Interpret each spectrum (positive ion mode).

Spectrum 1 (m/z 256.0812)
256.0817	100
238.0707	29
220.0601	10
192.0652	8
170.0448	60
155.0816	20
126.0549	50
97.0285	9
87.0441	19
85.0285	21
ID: C11H14NO6+; most likely C11H13NO6 as [M+H]+. No structure assigned. Retention time: 22 s.
Peak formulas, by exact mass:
256.0817 = precursor
238.0707 = C11H12NO5+
220.0601 = C11H10NO4+
192.0652 = C10H10NO3+
170.0448 = C7H8NO4+
126.0549 = C6H8NO2+
97.0285 = C5H5O2+
87.0441 = C4H7O2+
85.0285 = C4H5O2+

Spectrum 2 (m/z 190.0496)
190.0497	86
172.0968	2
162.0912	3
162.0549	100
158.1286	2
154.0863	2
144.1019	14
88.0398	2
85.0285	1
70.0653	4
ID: C10H8NO3+; most likely C10H7NO3 as [M+H]+. No structure assigned. Retention time: 25 s.
Ranked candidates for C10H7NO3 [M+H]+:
Kynurenic acid, O=C(O)c1cc(=O)c2ccccc2[nH]1: 0.30
8-hydroxy-2-quinolinecarboxylic acid, O=C(O)c1ccc2cccc(O)c2n1: 0.04
none of these: 0.66
Peak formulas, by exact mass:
190.0497 = precursor
162.0549 = C9H8NO2+

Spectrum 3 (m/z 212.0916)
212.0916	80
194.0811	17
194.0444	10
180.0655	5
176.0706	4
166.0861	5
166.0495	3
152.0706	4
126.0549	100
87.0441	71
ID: C10H14NO4+; most likely C10H13NO4 as [M+H]+. No structure assigned. Retention time: 23 s.
Ranked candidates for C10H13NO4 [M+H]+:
4-(3-hydroxy-2-methyl-4-oxo-1-pyridinyl)butanoic acid, Cc1c(O)c(=O)ccn1CCCC(=O)O: 0.12
4-[5-hydroxy-2-(hydroxymethyl)pyridin-1-ium-1-yl]butanoate, O=C([O-])CCC[n+]1cc(O)ccc1CO: 0.04
none of these: 0.84
Peak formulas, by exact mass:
212.0916 = precursor
194.0811 = C10H12NO3+
180.0655 = C9H10NO3+
176.0706 = C10H10NO2+
166.0861 = C9H12NO2+
126.0549 = C6H8NO2+
87.0441 = C4H7O2+

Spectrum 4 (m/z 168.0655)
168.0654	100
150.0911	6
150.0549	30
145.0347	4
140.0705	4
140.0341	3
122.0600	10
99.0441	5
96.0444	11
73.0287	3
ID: The ion is C8H10NO3+. Retention time: 24 s.
Peak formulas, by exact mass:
168.0654 = precursor
150.0549 = C8H8NO2+
140.0705 = C7H10NO2+
140.0341 = C6H6NO3+
122.0600 = C7H8NO+
99.0441 = C5H7O2+
96.0444 = C5H6NO+
73.0287 = C3H5O2+

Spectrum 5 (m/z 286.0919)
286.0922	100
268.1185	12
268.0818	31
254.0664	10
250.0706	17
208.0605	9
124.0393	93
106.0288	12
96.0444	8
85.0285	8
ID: The ion is C12H16NO7+. Retention time: 24 s.
Ranked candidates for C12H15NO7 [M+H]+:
O=CC(O)C(O)C(O)C(O)COC(=O)c1ccncc1: 0.12
Buchananine, O=C(OCC1OC(O)C(O)C(O)C1O)c1cccnc1: 0.03
none of these: 0.85
Peak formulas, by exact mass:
286.0922 = precursor
268.0818 = C12H14NO6+
254.0664 = C11H12NO6+
250.0706 = C12H12NO5+
208.0605 = C10H10NO4+
124.0393 = C6H6NO2+
106.0288 = C6H4NO+
96.0444 = C5H6NO+
85.0285 = C4H5O2+

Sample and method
Organism: Homo sapiens
MS platform: Q Exactive
Time: day 5
Extract: ethanol-water (1:1)
Material: nasal cavity swab
Clinical group: Staphylococcus aureus device infection
Treatment: bacteriophage therapy with antibiotics
Method: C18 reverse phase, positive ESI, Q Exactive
Study: Bacteriophage
